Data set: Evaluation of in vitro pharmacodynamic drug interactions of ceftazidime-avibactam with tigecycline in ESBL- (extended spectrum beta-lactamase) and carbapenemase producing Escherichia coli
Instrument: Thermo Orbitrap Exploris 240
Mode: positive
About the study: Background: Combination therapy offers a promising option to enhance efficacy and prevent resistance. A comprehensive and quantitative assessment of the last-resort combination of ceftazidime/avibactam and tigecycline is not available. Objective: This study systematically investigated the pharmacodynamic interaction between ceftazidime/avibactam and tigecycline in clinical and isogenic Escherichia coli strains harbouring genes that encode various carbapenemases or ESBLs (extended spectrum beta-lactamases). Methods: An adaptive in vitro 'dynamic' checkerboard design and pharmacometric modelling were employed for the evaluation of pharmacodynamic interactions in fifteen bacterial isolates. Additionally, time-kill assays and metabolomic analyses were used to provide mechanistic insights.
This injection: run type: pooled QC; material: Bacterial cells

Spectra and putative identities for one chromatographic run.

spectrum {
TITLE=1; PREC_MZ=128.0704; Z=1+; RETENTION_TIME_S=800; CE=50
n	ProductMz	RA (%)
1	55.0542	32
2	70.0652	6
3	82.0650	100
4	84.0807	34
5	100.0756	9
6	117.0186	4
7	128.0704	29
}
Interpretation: Ion formula C6H10NO2+; adduct and structure open. (p = 1.00).
Fragment ions: m/z 128.0704 C6H10NO2+ (precursor); m/z 100.0756 C5H10NO+ loss of CO; m/z 84.0807 C5H10N+ loss of CO2; m/z 82.0650 C5H8N+ loss of CH2O2; m/z 70.0652 C4H8N+ loss of C2H2O2; m/z 55.0542 C4H7+ loss of C2H3NO2

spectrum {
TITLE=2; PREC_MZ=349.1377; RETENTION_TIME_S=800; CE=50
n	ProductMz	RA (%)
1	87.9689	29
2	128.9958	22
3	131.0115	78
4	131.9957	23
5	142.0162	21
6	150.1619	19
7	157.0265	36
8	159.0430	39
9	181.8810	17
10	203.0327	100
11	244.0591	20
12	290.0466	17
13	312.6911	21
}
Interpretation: No confident match or formula.

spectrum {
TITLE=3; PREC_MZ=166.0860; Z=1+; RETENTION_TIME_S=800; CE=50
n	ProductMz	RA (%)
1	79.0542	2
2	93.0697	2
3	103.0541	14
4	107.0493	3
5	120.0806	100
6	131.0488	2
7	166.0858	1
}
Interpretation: Level 2: Phenylalanine | C9H11NO2 | [M+H]+ | NC(Cc1ccccc1)C(=O)O. Belongs to Organic acids and derivatives > Carboxylic acids and derivatives.
Fragment ions: m/z 166.0858 C9H12NO2+ (precursor); m/z 131.0488 C9H7O+ loss of H2O + NH3; m/z 120.0806 C8H10N+ loss of CH2O2; m/z 107.0493 C7H7O+ loss of C2H5NO; m/z 103.0541 C8H7+ loss of CH5NO2; m/z 93.0697 C7H9+ loss of C2H3NO2; m/z 79.0542 C6H7+ loss of C3H5NO2
